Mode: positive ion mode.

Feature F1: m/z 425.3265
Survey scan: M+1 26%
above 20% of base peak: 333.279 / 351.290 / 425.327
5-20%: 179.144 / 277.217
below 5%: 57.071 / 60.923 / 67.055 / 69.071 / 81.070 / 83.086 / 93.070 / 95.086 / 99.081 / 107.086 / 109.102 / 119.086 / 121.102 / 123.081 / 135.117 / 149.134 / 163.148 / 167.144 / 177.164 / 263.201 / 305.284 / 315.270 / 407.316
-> C25H45O5+; most likely C25H44O5 as [M+H]+. No structure assigned. Class: Fatty Acyls. Estimated probability 0.98. RT = 304 s.
Candidates for C25H44O5 [M+H]+, with the chance of each: CCCCCc1oc(CCCCCCCCCCC(=O)OCC(O)CO)c(C)c1C (in silico) 16% | CCCCCc1oc(CCCCCCCCCCC(=O)OC(CO)CO)c(C)c1C (in silico) 5% | not listed 79%

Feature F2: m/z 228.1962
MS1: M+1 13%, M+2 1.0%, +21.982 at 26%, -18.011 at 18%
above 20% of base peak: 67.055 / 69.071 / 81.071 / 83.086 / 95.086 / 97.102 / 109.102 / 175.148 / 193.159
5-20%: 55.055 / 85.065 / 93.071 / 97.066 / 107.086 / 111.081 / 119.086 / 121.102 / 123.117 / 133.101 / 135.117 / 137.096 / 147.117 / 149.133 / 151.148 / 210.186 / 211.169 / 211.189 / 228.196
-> The ion is C13H26NO2+. Class: Fatty Acyls. Estimated probability 1.00. RT = 306 s

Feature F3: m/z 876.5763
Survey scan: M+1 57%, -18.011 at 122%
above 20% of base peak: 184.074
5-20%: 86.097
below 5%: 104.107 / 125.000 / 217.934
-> Not annotated. RT = 304 s

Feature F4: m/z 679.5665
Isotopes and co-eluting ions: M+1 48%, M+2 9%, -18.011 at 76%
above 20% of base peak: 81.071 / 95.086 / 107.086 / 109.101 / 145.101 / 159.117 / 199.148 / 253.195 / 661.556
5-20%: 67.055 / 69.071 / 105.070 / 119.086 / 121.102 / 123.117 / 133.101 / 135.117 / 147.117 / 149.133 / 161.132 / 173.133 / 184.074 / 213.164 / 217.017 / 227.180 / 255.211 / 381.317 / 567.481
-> Assigned ions: 661.556 C45H73O3+, 159.117 C12H15+, 145.101 C11H13+, 109.101 C8H13+. Level 4: C45H75O4+. RT = 334 s

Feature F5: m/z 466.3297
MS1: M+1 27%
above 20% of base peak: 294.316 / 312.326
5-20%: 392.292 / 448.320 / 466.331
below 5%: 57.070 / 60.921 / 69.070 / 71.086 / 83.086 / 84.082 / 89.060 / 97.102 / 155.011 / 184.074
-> C23H49NO6P+; most likely C23H48NO6P as [M+H]+. No structure assigned. Class: Glycerophospholipids. Estimated probability 0.97. RT = 324 s

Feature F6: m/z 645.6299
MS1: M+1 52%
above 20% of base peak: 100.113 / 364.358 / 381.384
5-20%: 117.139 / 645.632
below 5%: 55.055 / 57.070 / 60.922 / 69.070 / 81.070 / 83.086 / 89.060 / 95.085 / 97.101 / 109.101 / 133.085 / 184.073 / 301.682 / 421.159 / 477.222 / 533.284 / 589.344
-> Main product ions: 381.384 C24H49N2O+, 100.113 C6H14N+. C42H81N2O2+; most likely C42H80N2O2 as [M+H]+. No structure assigned. Estimated probability 0.98. RT = 331 s.
Candidates for C42H80N2O2 [M+H]+, with the chance of each: N-[6-[[(Z)-octadec-9-enoyl]amino]hexyl]octadec-9-enamide, CCCCCCCCC=CCCCCCCCC(=O)NCCCCCCNC(=O)CCCCCCCC=CCCCCCCCC 58% | not listed 42%

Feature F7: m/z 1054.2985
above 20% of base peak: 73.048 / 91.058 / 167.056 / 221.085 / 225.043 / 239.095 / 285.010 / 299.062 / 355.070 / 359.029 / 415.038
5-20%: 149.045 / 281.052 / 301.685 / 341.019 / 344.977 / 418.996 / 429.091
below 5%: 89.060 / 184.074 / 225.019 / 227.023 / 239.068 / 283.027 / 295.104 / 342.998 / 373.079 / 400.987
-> Unknown. RT = 328 s

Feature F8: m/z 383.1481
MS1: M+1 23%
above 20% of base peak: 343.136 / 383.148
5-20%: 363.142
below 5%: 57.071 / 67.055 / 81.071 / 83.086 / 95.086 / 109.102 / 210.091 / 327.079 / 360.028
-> Unassigned. RT = 332 s

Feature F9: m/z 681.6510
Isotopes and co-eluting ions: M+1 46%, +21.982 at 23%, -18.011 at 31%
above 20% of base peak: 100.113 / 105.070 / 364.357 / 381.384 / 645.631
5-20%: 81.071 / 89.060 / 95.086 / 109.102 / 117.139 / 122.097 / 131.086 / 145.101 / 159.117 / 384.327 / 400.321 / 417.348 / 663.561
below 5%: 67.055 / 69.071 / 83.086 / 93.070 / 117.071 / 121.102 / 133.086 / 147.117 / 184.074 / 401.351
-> Fragments: 645.631 C42H81N2O2+, 381.384 C24H49N2O+, 100.113 C6H14N+. C42H85N2O4+; most likely C42H84N2O4 as [M+H]+. No structure assigned. Estimated probability 0.95. RT = 324 s.
Candidates for C42H84N2O4 [M+H]+, with the chance of each: CCCCCCC(O)CCCCCCCCCCC(=O)NCCCCCCNC(=O)CCCCCCCCCCC(O)CCCCCC 30% | not listed 70%

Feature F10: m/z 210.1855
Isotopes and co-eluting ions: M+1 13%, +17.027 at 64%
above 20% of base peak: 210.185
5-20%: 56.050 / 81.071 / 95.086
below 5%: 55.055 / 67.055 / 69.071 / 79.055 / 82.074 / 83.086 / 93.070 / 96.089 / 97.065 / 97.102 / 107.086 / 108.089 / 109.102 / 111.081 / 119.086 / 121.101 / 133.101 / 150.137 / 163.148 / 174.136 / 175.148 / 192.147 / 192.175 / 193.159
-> Fragment formulas: 95.086 C7H11+, 81.071 C6H9+. The ion is C13H24NO+. Estimated probability 0.99. RT = 306 s

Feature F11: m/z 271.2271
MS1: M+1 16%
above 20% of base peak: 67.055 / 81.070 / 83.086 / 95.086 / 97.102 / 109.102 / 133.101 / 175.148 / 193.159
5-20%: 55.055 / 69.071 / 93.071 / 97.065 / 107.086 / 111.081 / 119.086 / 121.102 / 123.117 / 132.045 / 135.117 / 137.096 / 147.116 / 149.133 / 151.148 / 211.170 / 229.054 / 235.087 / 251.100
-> Main product ions: 193.159 C13H21O+, 175.148 C13H19+, 109.102 C8H13+, 95.086 C7H11+. The ion is C16H31O3+. Estimated probability 0.92. RT = 310 s

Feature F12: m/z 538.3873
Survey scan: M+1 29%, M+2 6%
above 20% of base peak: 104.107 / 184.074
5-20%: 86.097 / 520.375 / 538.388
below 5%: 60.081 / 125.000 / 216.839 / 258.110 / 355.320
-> Assigned ions: 184.074 C5H15NO4P+, 104.107 C5H14NO+, 86.097 C5H12N+. [M+H]+ of LPC 19:0, C27H56NO7P (rule-based lipid annotation). The spectrum gives chain length, not branching or attachment site. RT = 318 s

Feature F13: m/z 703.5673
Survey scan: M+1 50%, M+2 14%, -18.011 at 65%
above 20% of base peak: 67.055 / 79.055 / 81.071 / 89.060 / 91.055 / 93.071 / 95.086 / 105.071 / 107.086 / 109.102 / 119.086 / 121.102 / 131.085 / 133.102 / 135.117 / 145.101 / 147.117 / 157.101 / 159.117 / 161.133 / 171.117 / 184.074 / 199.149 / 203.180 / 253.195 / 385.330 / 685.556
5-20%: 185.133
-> Peaks explained: 685.556 C47H73O3+, 133.102 C10H13+. Formula only (level 4): C47H74O4, [M+H]+. RT = 313 s

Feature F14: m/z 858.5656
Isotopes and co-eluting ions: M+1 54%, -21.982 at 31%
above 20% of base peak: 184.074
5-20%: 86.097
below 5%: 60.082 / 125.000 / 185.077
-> No confident match or formula. RT = 304 s

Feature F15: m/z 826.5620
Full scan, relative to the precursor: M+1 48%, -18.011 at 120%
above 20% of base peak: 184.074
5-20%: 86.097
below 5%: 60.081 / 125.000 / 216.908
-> Assigned ions: 184.074 C5H15NO4P+, 86.097 C5H12N+. The ion is C45H81NO10P+. Estimated probability 0.99. RT = 313 s.
Candidates for C45H80NO10P [M+H]+, with the chance of each: CCCCCCCCCCCCCCCCC(=O)OC(COC(=O)CCCC=CCC1C=CC(=O)C1C=CC(O)CCCCC)COP(=O)([O-])OCC[N+](C)(C)C 11% | CCCCCCCCCCCCCCCCC(=O)OCC(COP(=O)([O-])OCC[N+](C)(C)C)OC(=O)CCCC=CCC1C=CC(=O)C1C=CC(O)CCCCC 7% | not listed 82%

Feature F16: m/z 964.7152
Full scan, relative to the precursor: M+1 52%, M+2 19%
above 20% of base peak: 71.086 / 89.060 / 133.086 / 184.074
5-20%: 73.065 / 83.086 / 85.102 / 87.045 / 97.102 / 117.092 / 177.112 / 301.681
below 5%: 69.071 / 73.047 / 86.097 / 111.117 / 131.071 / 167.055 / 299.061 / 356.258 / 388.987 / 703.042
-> Assigned ions: 133.086 C6H13O3+, 89.060 C4H9O2+. C48H102NO17+; most likely C48H98O17 as [M+NH4]+. No structure assigned. Estimated probability 0.94. RT = 310 s.
Candidates for C48H98O17 [M+NH4]+, with the chance of each: CCCCCCCCCCCCCCCCOCCOCCOCCOCCOCCOCCOCCOCCOCCOCCOCCOCCOCCOCCOCCOCCO 30% | not listed 70%

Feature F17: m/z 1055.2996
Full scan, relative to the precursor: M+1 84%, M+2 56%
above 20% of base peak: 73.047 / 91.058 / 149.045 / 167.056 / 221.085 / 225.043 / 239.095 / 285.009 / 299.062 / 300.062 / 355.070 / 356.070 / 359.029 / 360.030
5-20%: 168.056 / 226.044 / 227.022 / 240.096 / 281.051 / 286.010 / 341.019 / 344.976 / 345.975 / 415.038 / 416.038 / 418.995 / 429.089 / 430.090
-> No confident match or formula. RT = 316 s

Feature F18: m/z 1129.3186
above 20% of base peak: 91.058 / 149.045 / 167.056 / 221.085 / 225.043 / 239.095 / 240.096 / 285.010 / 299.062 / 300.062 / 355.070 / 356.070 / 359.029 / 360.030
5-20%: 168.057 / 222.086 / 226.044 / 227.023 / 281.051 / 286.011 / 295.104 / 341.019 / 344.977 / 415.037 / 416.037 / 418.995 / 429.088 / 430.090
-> No confident match or formula. RT = 321 s

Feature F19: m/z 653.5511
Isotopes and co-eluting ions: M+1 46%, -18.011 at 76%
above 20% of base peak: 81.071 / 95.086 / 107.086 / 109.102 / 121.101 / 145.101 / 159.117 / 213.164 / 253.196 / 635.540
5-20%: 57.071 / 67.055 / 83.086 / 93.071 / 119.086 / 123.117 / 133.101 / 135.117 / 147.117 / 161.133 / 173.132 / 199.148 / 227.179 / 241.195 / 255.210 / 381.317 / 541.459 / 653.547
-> Main product ions: 635.540 C43H71O3+, 159.117 C12H15+, 109.102 C8H13+, 81.071 C6H9+. Ion formula probably C43H73O4+. Estimated probability 0.53. RT = 311 s

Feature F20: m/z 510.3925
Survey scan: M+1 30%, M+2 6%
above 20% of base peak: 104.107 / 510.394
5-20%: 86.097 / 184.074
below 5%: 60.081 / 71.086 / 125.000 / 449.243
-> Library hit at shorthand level: LPC O-18:0 | C26H56NO6P | [M+H]+. The spectrum gives chain length, not branching or attachment site. RT = 328 s

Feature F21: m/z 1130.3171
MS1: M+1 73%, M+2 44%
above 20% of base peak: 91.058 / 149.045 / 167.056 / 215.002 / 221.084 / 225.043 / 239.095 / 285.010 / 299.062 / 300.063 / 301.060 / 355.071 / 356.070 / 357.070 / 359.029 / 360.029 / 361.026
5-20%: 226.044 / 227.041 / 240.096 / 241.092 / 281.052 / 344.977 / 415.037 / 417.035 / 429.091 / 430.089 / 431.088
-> No annotation. RT = 310 s

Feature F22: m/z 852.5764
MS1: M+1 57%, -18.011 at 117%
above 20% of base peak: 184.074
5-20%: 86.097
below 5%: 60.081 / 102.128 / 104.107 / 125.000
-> The ion is C47H83NO10P+. Estimated probability 0.98. RT = 311 s

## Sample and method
Source: Danio rerio
Instrument: Thermo Q Exactive HF-X Orbitrap
Preparation in this study: Whole zebrafish (4 weeks) homogenized in MTBE/methanol/water; upper phase dried, reconstituted in IPA. Reversed-phase C18 UPLC, Q Exactive, positive/negative switching, data-dependent MS/MS; LipidSearch.
Run details: method: reversed phase C18, positive/negative switching, lipidomics; genotype: wild type; time: 4 weeks; material: muscle; chromatography: Reversed phase; ACQUITY UPLC BEH C18 (100 x 2.1mm,1.7um)
Dataset: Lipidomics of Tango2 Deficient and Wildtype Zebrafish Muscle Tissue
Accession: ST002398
